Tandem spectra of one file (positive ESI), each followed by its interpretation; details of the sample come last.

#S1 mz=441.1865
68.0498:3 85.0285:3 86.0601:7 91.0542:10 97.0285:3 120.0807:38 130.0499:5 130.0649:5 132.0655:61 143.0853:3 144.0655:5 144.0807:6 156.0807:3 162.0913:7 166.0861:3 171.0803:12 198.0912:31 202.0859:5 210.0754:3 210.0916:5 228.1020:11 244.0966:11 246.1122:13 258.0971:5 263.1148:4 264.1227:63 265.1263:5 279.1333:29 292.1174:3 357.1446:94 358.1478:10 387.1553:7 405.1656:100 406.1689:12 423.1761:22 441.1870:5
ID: Likely formula C20H28N2O9 ([M+H]+, ion C20H29N2O9+). RT = 0.5 min.
Peaks:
- 86.0601 = C4H8NO+
- 91.0542 = C7H7+
- 120.0807 = C8H10N+
- 130.0499 = C5H8NO3+
- 130.0649 = C9H8N+
- 132.0655 = C5H10NO3+
- 144.0655 = C6H10NO3+
- 144.0807 = C10H10N+
- 162.0913 = C10H12NO+
- 171.0803 = C12H11O+
- 198.0912 = C13H12NO+
- 202.0859 = C12H12NO2+
- 210.0916 = C14H12NO+
- 228.1020 = C14H14NO2+
- 244.0966 = C14H14NO3+
- 246.1122 = C14H16NO3+
- 258.0971 = C11H16NO6+
- 264.1227 = C14H18NO4+
- 279.1333 = C14H19N2O4+
- 357.1446 = C19H21N2O5+ (loss of CH8O4)
- 387.1553 = C20H23N2O6+ (loss of 3 H2O)
- 405.1656 = C20H25N2O7+ (loss of 2 H2O)
- 423.1761 = C20H27N2O8+ (loss of H2O)
- 441.1870 = precursor
Ranked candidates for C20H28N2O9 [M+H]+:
- O=C(CNC(Cc1ccccc1)C(=O)N1CC(O)CC1C(=O)O)C(O)C(O)C(O)CO (in silico) 0.19
- none of these 0.81

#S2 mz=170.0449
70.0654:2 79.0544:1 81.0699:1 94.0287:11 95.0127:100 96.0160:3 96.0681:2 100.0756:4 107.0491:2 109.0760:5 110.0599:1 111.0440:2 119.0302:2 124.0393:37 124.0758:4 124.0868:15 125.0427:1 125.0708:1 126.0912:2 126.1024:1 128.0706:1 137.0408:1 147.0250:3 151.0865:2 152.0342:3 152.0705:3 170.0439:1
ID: [M+H]+ of C7H7NO4: N-(2-furoyl)glycine, O=C(O)CNC(=O)c1ccco1. Likely class: Carboxylic acids and derivatives. RT = 0.6 min.
Peaks:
- 94.0287 = C5H4NO+ (loss of C2H4O3)
- 95.0127 = C5H3O2+ (piece *C(=O)c1ccco1)
- 124.0393 = C6H6NO2+ (loss of CH2O2)
- 170.0439 = precursor
Ranked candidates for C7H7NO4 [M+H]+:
- N-(2-furoyl)glycine, O=C(O)CNC(=O)c1ccco1 0.94
- none of these 0.06

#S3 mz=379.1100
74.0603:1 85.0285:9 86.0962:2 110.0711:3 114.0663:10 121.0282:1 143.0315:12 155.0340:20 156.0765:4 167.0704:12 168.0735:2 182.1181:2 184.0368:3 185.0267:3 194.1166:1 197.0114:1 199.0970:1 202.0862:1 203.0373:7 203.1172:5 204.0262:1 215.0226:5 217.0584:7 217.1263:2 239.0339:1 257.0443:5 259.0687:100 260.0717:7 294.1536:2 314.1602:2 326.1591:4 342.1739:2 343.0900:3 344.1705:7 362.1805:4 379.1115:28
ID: Likely formula C15H20N2O8 ([M+Na]+, ion C15H20N2NaO8+). RT = 0.6 min.
Peaks:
- 85.0285 = C4H5O2+
- 143.0315 = C4H8NaO4+
- 155.0340 = C7H7O4+
- 167.0704 = C9H11O3+
- 203.1172 = C12H15N2O+
- 217.0584 = C9H10N2NaO3+
- 257.0443 = C14H9O5+
- 259.0687 = C11H12N2NaO4+
- 379.1115 = precursor

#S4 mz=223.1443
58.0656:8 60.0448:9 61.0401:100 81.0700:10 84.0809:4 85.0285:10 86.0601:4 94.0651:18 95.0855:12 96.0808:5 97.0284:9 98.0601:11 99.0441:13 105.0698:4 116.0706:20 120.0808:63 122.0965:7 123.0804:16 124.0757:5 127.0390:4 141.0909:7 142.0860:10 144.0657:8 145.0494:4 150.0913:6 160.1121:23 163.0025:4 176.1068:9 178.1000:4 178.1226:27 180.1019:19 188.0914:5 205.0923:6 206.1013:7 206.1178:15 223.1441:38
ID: Best ion formula, uncertain: C12H19N2O2+. RT = 0.7 min.
Peaks:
- 58.0656 = C3H8N+
- 60.0448 = C2H6NO+
- 81.0700 = C6H9+
- 85.0285 = C4H5O2+
- 86.0601 = C4H8NO+
- 94.0651 = C6H8N+
- 95.0855 = C7H11+
- 96.0808 = C6H10N+
- 97.0284 = C5H5O2+
- 98.0601 = C5H8NO+
- 99.0441 = C5H7O2+
- 116.0706 = C5H10NO2+
- 120.0808 = C8H10N+
- 122.0965 = C8H12N+
- 123.0804 = C8H11O+
- 124.0757 = C7H10NO+ (loss of C5H9NO)
- 141.0909 = C8H13O2+ (loss of C4H6N2)
- 142.0860 = C7H12NO2+ (loss of C5H7N)
- 150.0913 = C9H12NO+ (loss of C3H7NO)
- 160.1121 = C11H14N+ (loss of CH5NO2)
- 176.1068 = C11H14NO+ (loss of CH5NO)
- 178.1226 = C11H16NO+ (loss of CH3NO)
- 180.1019 = C10H14NO2+ (loss of C2H5N)
- 206.1178 = C12H16NO2+ (loss of NH3)
- 223.1441 = precursor

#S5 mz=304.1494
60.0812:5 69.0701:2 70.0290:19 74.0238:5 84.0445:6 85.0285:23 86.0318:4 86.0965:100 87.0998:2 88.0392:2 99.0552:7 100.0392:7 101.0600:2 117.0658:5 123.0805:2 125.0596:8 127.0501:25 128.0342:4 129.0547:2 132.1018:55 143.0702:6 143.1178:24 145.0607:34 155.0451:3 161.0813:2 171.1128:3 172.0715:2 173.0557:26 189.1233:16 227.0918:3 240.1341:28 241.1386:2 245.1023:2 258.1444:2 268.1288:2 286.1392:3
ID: Likely formula C12H21N3O6 ([M+H]+, ion C12H22N3O6+). Likely class: Polypeptides. RT = 0.7 min.
Peaks:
- 60.0812 = C3H10N+
- 70.0290 = C3H4NO+
- 74.0238 = C2H4NO2+
- 84.0445 = C4H6NO+
- 85.0285 = C4H5O2+
- 86.0965 = C5H12N+
- 99.0552 = C4H7N2O+
- 100.0392 = C4H6NO2+
- 117.0658 = C4H9N2O2+
- 125.0596 = C7H9O2+
- 127.0501 = C5H7N2O2+
- 128.0342 = C5H6NO3+
- 132.1018 = C6H14NO2+
- 143.0702 = C7H11O3+
- 143.1178 = C7H15N2O+
- 145.0607 = C5H9N2O3+
- 173.0557 = C6H9N2O4+
- 189.1233 = C8H17N2O3+
- 240.1341 = C11H18N3O3+ (loss of CH2O2 + H2O)
Ranked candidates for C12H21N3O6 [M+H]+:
- Asp-Gly-Leu, CC(C)CC(NC(=O)CNC(=O)C(N)CC(=O)O)C(=O)O 0.16
- Asp-Gly-Ile, CCC(C)C(NC(=O)CNC(=O)C(N)CC(=O)O)C(=O)O 0.09
- none of these 0.75

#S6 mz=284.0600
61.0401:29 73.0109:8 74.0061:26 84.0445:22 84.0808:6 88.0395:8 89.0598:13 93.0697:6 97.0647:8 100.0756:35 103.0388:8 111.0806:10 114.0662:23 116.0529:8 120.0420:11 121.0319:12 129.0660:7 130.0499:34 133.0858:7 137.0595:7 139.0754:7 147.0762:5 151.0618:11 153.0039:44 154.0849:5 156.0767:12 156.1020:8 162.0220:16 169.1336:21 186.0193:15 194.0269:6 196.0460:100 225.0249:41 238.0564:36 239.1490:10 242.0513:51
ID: Likely formula C9H17NO5S2 ([M+H]+, ion C9H18NO5S2+). RT = 0.7 min.
Peaks:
- 73.0109 = C3H5S+
- 74.0061 = C2H4NS+
- 84.0445 = C4H6NO+
- 84.0808 = C5H10N+
- 88.0395 = C3H6NO2+
- 89.0598 = C4H9O2+
- 93.0697 = C7H9+
- 97.0647 = C6H9O+
- 100.0756 = C5H10NO+
- 103.0388 = C4H7O3+
- 111.0806 = C7H11O+
- 116.0529 = C5H10NS+
- 121.0319 = C4H9O2S+
- 130.0499 = C5H8NO3+
- 133.0858 = C6H13O3+
- 137.0595 = C8H9O2+
- 139.0754 = C8H11O2+
- 151.0618 = C6H15S2+
- 153.0039 = C4H9O2S2+
- 156.1020 = C8H14NO2+
- 162.0220 = C5H8NO3S+
- 194.0269 = C9H8NO2S+ (loss of H10O3S)
- 196.0460 = C6H14NO2S2+ (loss of C3H4O3)
- 225.0249 = C7H13O4S2+ (loss of C2H5NO)
- 238.0564 = C8H16NO3S2+ (loss of CH2O2)
- 242.0513 = C7H16NO4S2+ (loss of C2H2O)
Ranked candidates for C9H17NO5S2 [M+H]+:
- CC(=O)NC(CSCCCS(C)(=O)=O)C(=O)O (in silico) 0.13
- 2-acetamido-3-(2-ethylsulfonylethylsulfanyl)propanoic acid, CCS(=O)(=O)CCSCC(NC(C)=O)C(=O)O 0.06
- none of these 0.81

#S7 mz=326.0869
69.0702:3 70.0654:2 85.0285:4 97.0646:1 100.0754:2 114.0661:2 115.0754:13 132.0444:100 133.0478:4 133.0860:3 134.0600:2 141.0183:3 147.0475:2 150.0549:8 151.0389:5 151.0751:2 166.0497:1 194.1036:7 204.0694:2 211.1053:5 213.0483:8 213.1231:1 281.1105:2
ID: Likely formula C14H15NO8 ([M+H]+, ion C14H16NO8+). Likely class: Organooxygen compounds. RT = 0.7 min.
Peaks:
- 115.0754 = C6H11O2+
- 132.0444 = C8H6NO+
- 150.0549 = C8H8NO2+
- 151.0389 = C8H7O3+
Ranked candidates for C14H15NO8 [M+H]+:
- O=C1Nc2ccccc2C1OC1OC(C(=O)O)C(O)C(O)C1O (in silico) 0.08
- Dihyroxy-1H-indole glucuronide I, O=C(O)C1OC(Oc2cc3[nH]ccc3cc2O)C(O)C(O)C1O 0.03
- none of these 0.89

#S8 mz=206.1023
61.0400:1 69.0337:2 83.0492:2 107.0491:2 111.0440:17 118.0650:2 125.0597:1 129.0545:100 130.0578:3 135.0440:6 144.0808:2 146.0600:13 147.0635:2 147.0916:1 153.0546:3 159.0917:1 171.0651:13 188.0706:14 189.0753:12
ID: Likely formula C8H12O5 ([M+NH4]+, ion C8H16NO5+). RT = 0.8 min.
Peaks:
- 111.0440 = C6H7O2+ (loss of C2H9NO3)
- 129.0545 = C6H9O3+ (loss of C2H7NO2)
- 135.0440 = C8H7O2+ (loss of H9NO3)
- 171.0651 = C8H11O4+ (loss of H2O + NH3)
- 189.0753 = C8H13O5+ (loss of NH3)
Ranked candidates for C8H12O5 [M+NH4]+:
- 2-[(2S,5R)-5-(carboxymethyl)oxolan-2-yl]acetic acid, O=C(O)CC1CCC(CC(=O)O)O1 0.28
- none of these 0.72

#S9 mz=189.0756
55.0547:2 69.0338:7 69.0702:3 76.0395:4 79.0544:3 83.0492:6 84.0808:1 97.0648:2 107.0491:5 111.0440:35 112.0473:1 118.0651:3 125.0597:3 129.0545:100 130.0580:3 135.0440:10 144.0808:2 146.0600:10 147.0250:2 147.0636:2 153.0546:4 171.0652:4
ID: Ion formula C8H13O5+; adduct and structure open. RT = 0.8 min.
Peaks:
- 69.0338 = C4H5O+
- 83.0492 = C5H7O+
- 107.0491 = C7H7O+ (loss of CH6O4)
- 111.0440 = C6H7O2+ (loss of C2H6O3)
- 129.0545 = C6H9O3+ (loss of C2H4O2)
- 135.0440 = C8H7O2+ (loss of 3 H2O)
- 153.0546 = C8H9O3+ (loss of 2 H2O)

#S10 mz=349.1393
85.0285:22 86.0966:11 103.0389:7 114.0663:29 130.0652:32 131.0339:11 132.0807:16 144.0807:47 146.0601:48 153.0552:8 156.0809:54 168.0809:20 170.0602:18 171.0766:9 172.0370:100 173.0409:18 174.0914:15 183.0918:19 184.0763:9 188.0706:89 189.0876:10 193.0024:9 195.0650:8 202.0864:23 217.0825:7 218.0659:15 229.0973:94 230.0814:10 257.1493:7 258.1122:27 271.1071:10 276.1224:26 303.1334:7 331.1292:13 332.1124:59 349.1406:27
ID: Ion formula C17H21N2O6+; adduct and structure open. RT = 0.8 min.
Peaks:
- 85.0285 = C4H5O2+
- 86.0966 = C5H12N+
- 103.0389 = C4H7O3+
- 130.0652 = C9H8N+
- 131.0339 = C5H7O4+
- 132.0807 = C9H10N+
- 144.0807 = C10H10N+
- 146.0601 = C9H8NO+
- 153.0552 = C8H9O3+
- 156.0809 = C11H10N+
- 168.0809 = C12H10N+
- 170.0602 = C11H8NO+
- 171.0766 = C7H11N2O3+
- 172.0370 = C7H8O5+•
- 174.0914 = C11H12NO+
- 183.0918 = C12H11N2+
- 184.0763 = C12H10NO+
- 188.0706 = C11H10NO2+
- 189.0876 = C7H13N2O4+
- 195.0650 = C10H11O4+
- 202.0864 = C12H12NO2+
- 217.0825 = C8H13N2O5+
- 218.0659 = C8H12NO6+
- 229.0973 = C13H13N2O2+
- 230.0814 = C13H12NO3+
- 258.1122 = C15H16NO3+ (loss of C2H5NO3)
- 271.1071 = C15H15N2O3+ (loss of C2H6O3)
- 276.1224 = C15H18NO4+ (loss of C2H3NO2)
- 303.1334 = C16H19N2O4+ (loss of CH2O2)
- 331.1292 = C17H19N2O5+ (loss of H2O)
- 332.1124 = C17H18NO6+ (loss of NH3)
- 349.1406 = precursor

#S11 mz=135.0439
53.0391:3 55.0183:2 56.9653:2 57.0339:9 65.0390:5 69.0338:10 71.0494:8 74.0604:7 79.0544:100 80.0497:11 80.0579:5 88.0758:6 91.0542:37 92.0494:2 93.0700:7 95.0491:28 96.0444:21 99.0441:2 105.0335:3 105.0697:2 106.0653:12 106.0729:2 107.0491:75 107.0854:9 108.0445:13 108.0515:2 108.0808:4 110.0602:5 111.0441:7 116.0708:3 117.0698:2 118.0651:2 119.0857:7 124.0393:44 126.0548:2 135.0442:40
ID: Ion formula C8H7O2+; adduct and structure open. RT = 0.8 min.
Peaks:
- 65.0390 = C5H5+ (loss of C3H2O2)
- 69.0338 = C4H5O+ (loss of C4H2O)
- 79.0544 = C6H7+ (loss of C2O2)
- 91.0542 = C7H7+ (loss of CO2)
- 107.0491 = C7H7O+ (loss of CO)
- 135.0442 = precursor

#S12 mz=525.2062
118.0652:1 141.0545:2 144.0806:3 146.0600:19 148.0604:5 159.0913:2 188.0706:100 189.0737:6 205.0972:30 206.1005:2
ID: Unknown. RT = 0.9 min

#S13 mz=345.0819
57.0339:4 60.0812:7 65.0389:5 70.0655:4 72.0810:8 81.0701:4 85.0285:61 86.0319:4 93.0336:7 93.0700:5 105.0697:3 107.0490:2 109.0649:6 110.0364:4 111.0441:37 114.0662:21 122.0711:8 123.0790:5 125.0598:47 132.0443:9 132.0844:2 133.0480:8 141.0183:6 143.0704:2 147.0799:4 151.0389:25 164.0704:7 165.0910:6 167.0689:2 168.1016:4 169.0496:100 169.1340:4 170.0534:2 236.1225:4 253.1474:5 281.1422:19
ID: Likely formula C14H16O10 ([M+H]+, ion C14H17O10+). RT = 0.9 min.
Peaks:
- 65.0389 = C5H5+
- 85.0285 = C4H5O2+
- 93.0336 = C6H5O+
- 93.0700 = C7H9+
- 109.0649 = C7H9O+
- 111.0441 = C6H7O2+
- 125.0598 = C7H9O2+
- 141.0183 = C6H5O4+
- 151.0389 = C8H7O3+
- 165.0910 = C10H13O2+
- 169.0496 = C8H9O4+
Ranked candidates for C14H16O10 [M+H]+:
- Vanillic acid glucuronide, COc1cc(C(=O)OC2OC(C(=O)O)C(O)C(O)C2O)ccc1O 0.08
- Vanillic acid 4-O-glucuronide, COc1cc(C(=O)O)ccc1OC1OC(C(=O)O)C(O)C(O)C1O 0.03
- none of these 0.89

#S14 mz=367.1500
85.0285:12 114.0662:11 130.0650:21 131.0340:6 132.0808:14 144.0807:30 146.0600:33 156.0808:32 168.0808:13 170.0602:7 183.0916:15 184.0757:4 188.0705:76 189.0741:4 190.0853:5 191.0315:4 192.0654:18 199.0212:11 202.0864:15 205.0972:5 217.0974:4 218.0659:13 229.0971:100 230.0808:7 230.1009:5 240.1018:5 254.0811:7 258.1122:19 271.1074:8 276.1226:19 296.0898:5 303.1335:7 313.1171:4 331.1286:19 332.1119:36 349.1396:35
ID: Level 3: C17H22N2O7 | [M+H]+ | 1-beta-D-Glucopyranosyl-L-tryptophan or isomer | NC(Cc1cn(C2OC(CO)C(O)C(O)C2O)c2ccccc12)C(=O)O. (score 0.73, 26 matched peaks). RT = 0.9 min.
Peaks:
- 85.0285 = C4H5O2+
- 130.0650 = C9H8N+
- 132.0808 = C9H10N+
- 144.0807 = C10H10N+
- 146.0600 = C9H8NO+
- 156.0808 = C11H10N+
- 168.0808 = C12H10N+
- 170.0602 = C11H8NO+
- 183.0916 = C12H11N2+
- 184.0757 = C12H10NO+
- 188.0705 = C11H10NO2+
- 202.0864 = C12H12NO2+
- 218.0659 = C8H12NO6+
- 229.0971 = C13H13N2O2+
- 230.0808 = C13H12NO3+
- 240.1018 = C15H14NO2+
- 258.1122 = C15H16NO3+
- 276.1226 = C15H18NO4+ (loss of C2H5NO3)
- 303.1335 = C16H19N2O4+ (loss of CH2O2 + H2O)
- 332.1119 = C17H18NO6+ (loss of H2O + NH3)

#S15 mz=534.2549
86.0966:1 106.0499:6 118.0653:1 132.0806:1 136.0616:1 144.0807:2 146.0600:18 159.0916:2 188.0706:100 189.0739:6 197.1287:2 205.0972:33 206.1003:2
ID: Ion formula C25H36N5O8+; adduct and structure open. RT = 1.0 min.
Peaks:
- 106.0499 = C3H8NO3+
- 146.0600 = C9H8NO+
- 188.0706 = C11H10NO2+
- 205.0972 = C11H13N2O2+

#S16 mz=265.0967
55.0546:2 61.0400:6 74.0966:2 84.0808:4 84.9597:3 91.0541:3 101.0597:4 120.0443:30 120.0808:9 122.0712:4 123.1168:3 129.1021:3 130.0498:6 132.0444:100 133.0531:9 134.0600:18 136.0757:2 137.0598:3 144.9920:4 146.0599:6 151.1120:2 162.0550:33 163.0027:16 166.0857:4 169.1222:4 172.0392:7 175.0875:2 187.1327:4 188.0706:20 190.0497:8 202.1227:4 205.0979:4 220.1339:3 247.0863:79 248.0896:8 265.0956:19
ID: Likely formula C16H12N2O2 ([M+H]+, ion C16H13N2O2+). RT = 1.0 min.
Peaks:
- 120.0443 = C7H6NO+
- 132.0444 = C8H6NO+
- 134.0600 = C8H8NO+
- 146.0599 = C9H8NO+
- 162.0550 = C9H8NO2+
- 172.0392 = C10H6NO2+ (loss of C6H7N)
- 188.0706 = C11H10NO2+ (loss of C5H3N)
- 247.0863 = C16H11N2O+ (loss of H2O)
- 265.0956 = precursor
Ranked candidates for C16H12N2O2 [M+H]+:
- 2-(3-oxo-1,2-dihydroindol-2-yl)-1,2-dihydroindol-3-one, O=C1c2ccccc2NC1C1Nc2ccccc2C1=O 0.11
- 1-(3-oxo-1,2-dihydroindol-2-yl)-2H-indol-3-one, O=C1CN(C2Nc3ccccc3C2=O)c2ccccc21 0.03
- none of these 0.86

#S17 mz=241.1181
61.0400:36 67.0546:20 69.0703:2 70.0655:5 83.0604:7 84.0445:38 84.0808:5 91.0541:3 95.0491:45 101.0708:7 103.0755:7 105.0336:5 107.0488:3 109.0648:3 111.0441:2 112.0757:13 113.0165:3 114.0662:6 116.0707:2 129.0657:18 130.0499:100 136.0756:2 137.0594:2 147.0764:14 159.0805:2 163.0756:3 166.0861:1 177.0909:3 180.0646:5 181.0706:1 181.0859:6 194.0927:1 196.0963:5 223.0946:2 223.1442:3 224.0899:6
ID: Level 3: C11H16N2O4 | [M+H]+ | CC=CC=CC(=O)NC(CCC(N)=O)C(=O)O or isomer. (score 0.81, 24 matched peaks). RT = 1.0 min.
Peaks:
- 67.0546 = C5H7+
- 69.0703 = C5H9+
- 70.0655 = C4H8N+
- 83.0604 = C4H7N2+
- 84.0445 = C4H6NO+
- 91.0541 = C7H7+
- 95.0491 = C6H7O+
- 101.0708 = C4H9N2O+
- 109.0648 = C7H9O+
- 112.0757 = C6H10NO+
- 129.0657 = C5H9N2O2+
- 130.0499 = C5H8NO3+
- 137.0594 = C8H9O2+
- 147.0764 = C5H11N2O3+ (loss of C6H6O)
- 163.0756 = C10H11O2+ (loss of CH6N2O2)
- 181.0859 = C10H13O3+ (loss of CH4N2O)
- 196.0963 = C10H14NO3+ (loss of CH3NO)

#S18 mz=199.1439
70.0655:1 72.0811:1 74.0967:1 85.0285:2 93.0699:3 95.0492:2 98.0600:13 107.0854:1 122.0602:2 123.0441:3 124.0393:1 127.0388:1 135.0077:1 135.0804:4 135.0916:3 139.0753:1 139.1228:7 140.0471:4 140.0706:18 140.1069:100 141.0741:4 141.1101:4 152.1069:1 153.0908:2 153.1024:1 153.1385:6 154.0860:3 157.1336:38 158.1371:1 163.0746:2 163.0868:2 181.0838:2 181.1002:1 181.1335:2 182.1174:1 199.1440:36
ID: Ion formula C10H19N2O2+; adduct and structure open. RT = 1.1 min.
Peaks:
- 98.0600 = C5H8NO+
- 135.0804 = C9H11O+ (loss of CH8N2O)
- 139.1228 = C8H15N2+ (loss of C2H4O2)
- 140.0706 = C7H10NO2+ (loss of C3H9N)
- 140.1069 = C8H14NO+ (loss of C2H5NO)
- 153.1385 = C9H17N2+ (loss of CH2O2)
- 157.1336 = C8H17N2O+ (loss of C2H2O)
- 199.1440 = precursor

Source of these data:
Species: Homo sapiens
MS platform: Q Exactive
Preparation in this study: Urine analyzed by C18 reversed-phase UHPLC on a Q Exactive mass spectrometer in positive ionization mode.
Method: C18 RP-UHPLC positive mode, Q Exactive
Material: urine
Clinical group: type 1 diabetes
Project: SEED Grants - - Urine
Keywords: GNPS, Urine, SEED Grants, Metabolomics
Repository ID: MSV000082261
